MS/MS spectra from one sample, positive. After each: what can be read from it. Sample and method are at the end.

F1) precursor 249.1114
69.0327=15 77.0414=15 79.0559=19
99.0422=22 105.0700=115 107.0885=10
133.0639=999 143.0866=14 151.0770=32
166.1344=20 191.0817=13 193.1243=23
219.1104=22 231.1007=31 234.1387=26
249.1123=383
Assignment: Composition C14H17O4+; not identified further. Retention 1.3 min.
Assigned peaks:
  105.0700 C8H9+
  133.0639 C9H9O+
  249.1123 C14H17O4+ precursor

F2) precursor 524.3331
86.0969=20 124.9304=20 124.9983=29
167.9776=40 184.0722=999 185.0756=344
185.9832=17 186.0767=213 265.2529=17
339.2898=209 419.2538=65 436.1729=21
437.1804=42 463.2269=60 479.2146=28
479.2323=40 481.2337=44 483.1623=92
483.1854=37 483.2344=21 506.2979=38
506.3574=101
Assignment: C25H51NO8P+; most likely C25H50NO8P as [M+H]+. No structure assigned. Retention 1.7 min.
Assigned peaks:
  184.0722 C5H15NO4P+
  339.2898 C21H39O3+
  419.2538 C21H40O6P+

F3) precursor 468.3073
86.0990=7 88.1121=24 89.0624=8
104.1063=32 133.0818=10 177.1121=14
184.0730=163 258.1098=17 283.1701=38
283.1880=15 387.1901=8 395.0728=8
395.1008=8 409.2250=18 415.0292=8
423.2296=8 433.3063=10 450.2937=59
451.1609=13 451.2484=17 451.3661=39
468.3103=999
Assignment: Fragments are those of a lysophosphatidylcholine. Mass fits LPC 14:0, C22H46NO7P, as [M+H]+. Branching and the place of the chain on the backbone are not determined. Retention 1.2 min.
Assigned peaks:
  88.1121 C5H14N+
  104.1063 C5H14NO+
  177.1121 C8H17O4+
  184.0730 C5H15NO4P+
  258.1098 C8H21NO6P+
  450.2937 C22H45NO6P+
  468.3103 C22H47NO7P+ precursor

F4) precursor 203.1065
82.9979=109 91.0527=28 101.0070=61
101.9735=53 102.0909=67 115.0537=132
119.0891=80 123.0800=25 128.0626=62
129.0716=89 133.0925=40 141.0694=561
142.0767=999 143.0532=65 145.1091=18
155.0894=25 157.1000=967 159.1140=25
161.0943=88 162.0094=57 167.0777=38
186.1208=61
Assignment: Composition C13H15O2+; not identified further. Retention 1.5 min.
Assigned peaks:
  115.0537 C9H7+
  141.0694 C11H9+
  142.0767 C11H10+•
  157.1000 C12H13+

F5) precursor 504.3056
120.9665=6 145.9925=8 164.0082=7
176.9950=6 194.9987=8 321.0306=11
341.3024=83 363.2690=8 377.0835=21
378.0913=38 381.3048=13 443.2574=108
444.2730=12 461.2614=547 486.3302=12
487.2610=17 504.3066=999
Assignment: C23H48NO7P, seen as [M+Na]+: LPE 18:0. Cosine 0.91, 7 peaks. Retention 2.5 min.
Assigned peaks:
  164.0082 C2H8NNaO4P+
  341.3024 C21H41O3+
  461.2614 C21H43NaO7P+
  504.3066 C23H48NNaO7P+ precursor

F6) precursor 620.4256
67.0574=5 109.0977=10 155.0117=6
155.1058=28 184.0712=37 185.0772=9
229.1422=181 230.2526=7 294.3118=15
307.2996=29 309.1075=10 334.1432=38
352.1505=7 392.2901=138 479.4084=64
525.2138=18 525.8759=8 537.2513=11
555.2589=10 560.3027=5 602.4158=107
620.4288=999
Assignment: Best ion formula, uncertain: C32H63NO8P+. Class: Glycerophospholipids. Retention 3.7 min.
Assigned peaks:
  155.1058 C9H15O2+
  184.0712 C9H12O4+•
  229.1422 C12H21O4+
  307.2996 C21H39O+
  309.1075 C12H22O7P+
  392.2901 C20H43NO4P+
  479.4084 C30H55O4+
  602.4158 C32H61NO7P+
  620.4288 C32H63NO8P+ precursor

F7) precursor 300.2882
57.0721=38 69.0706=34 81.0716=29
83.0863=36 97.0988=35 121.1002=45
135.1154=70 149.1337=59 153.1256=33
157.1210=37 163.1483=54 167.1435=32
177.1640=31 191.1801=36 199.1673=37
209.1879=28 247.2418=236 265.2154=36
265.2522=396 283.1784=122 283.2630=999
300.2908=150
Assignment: Composition C18H38NO2+; not identified further. Retention 3.1 min.
Assigned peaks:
  121.1002 C9H13+
  135.1154 C10H15+
  163.1483 C12H19+
  247.2418 C18H31+
  265.2522 C18H33O+
  283.2630 C18H35O2+
  300.2908 C18H38NO2+ precursor

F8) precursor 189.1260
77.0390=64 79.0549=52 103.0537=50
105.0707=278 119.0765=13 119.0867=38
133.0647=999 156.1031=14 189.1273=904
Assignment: Composition C13H17O+; not identified further. Retention 1.6 min.
Chance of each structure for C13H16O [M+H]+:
  1-(4-ethylphenyl)-3-methylbut-2-en-1-one, CCc1ccc(C(=O)C=C(C)C)cc1: 0.12
  other: 0.88
Assigned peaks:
  77.0390 C6H5+
  79.0549 C6H7+
  103.0537 C8H7+
  133.0647 C9H9O+
  189.1273 C13H17O+ precursor

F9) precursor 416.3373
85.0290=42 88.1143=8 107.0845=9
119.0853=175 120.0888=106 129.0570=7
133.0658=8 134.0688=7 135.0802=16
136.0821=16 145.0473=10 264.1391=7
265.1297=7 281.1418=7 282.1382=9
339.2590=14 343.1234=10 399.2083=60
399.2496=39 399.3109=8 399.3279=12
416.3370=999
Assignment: Composition C23H46NO5+; not identified further. Retention 1.2 min.
Assigned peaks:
  85.0290 C4H5O2+
  107.0845 C8H11+
  119.0853 C9H11+
  135.0802 C9H11O+
  399.3109 C23H43O5+
  416.3370 C23H46NO5+ precursor

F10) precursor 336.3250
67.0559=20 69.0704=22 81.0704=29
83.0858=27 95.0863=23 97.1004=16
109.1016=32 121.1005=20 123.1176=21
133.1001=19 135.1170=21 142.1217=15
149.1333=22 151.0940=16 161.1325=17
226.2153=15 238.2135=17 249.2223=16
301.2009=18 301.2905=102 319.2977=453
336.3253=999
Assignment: Composition C22H42NO+; not identified further. Retention 3.9 min.
Assigned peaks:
  69.0704 C5H9+
  81.0704 C6H9+
  83.0858 C6H11+
  109.1016 C8H13+
  121.1005 C9H13+
  133.1001 C10H13+
  135.1170 C10H15+
  319.2977 C22H39O+
  336.3253 C22H42NO+ precursor

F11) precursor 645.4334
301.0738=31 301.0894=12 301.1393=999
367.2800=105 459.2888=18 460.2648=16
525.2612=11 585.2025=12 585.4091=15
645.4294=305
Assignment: Unknown. Retention 3.2 min.

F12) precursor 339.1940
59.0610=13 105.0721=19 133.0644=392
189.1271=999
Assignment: Composition C22H27O3+; not identified further. Retention 1.6 min.
Assigned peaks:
  133.0644 C9H9O+
  189.1271 C13H17O+

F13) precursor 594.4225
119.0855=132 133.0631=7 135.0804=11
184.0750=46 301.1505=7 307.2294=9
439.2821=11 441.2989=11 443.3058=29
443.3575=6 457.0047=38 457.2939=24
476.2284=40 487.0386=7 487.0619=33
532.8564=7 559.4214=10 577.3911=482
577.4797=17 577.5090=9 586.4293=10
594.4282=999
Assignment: Not annotated. Retention 4.4 min.

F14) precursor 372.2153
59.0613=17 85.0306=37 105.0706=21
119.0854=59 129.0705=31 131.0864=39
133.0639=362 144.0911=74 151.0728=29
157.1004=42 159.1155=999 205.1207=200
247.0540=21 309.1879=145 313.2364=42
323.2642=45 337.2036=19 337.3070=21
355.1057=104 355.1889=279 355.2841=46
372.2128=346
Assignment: C22H30NO4+; most likely C22H26O4 as [M+NH4]+. No structure assigned. Retention 1.6 min.
Assigned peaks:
  119.0854 C9H11+
  133.0639 C9H9O+
  157.1004 C12H13+
  159.1155 C12H15+
  205.1207 C13H17O2+
  355.1889 C22H27O4+
  372.2128 C22H30NO4+ precursor

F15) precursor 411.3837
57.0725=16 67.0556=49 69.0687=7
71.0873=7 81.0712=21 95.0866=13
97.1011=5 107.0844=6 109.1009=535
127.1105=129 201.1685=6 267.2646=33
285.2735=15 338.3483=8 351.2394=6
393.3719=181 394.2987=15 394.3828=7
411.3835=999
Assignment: Composition C26H51O3+; not identified further. Retention 4.6 min.
Assigned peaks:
  109.1009 C8H13+
  127.1105 C8H15O+
  393.3719 C26H49O2+
  411.3835 C26H51O3+ precursor

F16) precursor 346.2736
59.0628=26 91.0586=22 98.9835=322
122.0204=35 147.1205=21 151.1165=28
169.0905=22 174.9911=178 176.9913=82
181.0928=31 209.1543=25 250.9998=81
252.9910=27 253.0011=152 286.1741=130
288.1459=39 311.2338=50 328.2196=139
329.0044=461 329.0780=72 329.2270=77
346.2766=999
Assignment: Unassigned. Retention 1.7 min.

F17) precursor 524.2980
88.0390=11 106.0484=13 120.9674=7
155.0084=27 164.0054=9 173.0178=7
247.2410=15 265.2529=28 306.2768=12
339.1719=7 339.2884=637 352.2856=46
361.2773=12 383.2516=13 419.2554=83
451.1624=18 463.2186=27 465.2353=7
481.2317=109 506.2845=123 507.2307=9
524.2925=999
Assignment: Tentative: LPS 18:1 (C24H46NO9P, [M+H]+). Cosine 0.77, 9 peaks. Retention 1.3 min.
Assigned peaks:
  88.0390 C3H6NO2+
  106.0484 C3H8NO3+
  265.2529 C18H33O+
  339.2884 C21H39O3+
  352.2856 C21H38NO3+
  419.2554 C21H40O6P+
  506.2845 C24H45NO8P+
  524.2925 C24H47NO9P+ precursor

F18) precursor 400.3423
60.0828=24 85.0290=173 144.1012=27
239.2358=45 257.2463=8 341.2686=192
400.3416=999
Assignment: Composition C23H46NO4+; not identified further. Retention 1.6 min.
Assigned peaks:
  85.0290 C4H5O2+
  144.1012 C7H14NO2+
  239.2358 C16H31O+
  257.2463 C16H33O2+
  341.2686 C20H37O4+
  400.3416 C23H46NO4+ precursor

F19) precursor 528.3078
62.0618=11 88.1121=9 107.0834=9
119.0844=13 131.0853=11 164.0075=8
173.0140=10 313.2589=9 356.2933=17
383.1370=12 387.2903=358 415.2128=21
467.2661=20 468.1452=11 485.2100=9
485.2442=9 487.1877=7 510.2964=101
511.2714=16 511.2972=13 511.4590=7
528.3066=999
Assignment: Lipid: LPE 22:5 (C27H46NO7P, [M+H]+). Retention 1.5 min.
Assigned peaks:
  356.2933 C24H38NO+
  387.2903 C25H39O3+
  510.2964 C27H45NO6P+
  528.3066 C27H47NO7P+ precursor

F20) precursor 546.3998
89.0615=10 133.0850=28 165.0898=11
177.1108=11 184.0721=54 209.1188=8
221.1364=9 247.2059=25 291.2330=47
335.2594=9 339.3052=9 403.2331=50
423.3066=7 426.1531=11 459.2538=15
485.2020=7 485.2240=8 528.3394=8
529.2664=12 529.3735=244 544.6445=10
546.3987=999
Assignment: C29H56NO8+; most likely C29H52O8 as [M+NH4]+. No structure assigned. Retention 1.5 min.
Chance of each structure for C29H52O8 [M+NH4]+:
  CCCCCCC(C)(C)c1ccc(OCCOCCOCCOCCOCCOCCOCCO)cc1: 0.31
  CCCCCCCCCc1ccc(OCCOCCOCCOCCOCCOCCOCCO)cc1: 0.15
  CCC(C)CCC(CC)c1ccc(OCCOCCOCCOCCOCCOCCOCCO)cc1: 0.05
  CC(C)CCCCCCc1ccc(OCCOCCOCCOCCOCCOCCOCCO)cc1: 0.04
  other: 0.45
Assigned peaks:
  165.0898 C10H13O2+
  184.0721 C9H12O4+•
  247.2059 C17H27O+
  403.2331 C20H35O8+
  529.3735 C29H53O8+
  546.3987 C29H56NO8+ precursor

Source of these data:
Sample origin: Mus musculus
Material: sciatic nerve
Strain: C57BL/6
Treatment: high-fat diet, diet reversed to control
Time: 24 weeks of age
Project: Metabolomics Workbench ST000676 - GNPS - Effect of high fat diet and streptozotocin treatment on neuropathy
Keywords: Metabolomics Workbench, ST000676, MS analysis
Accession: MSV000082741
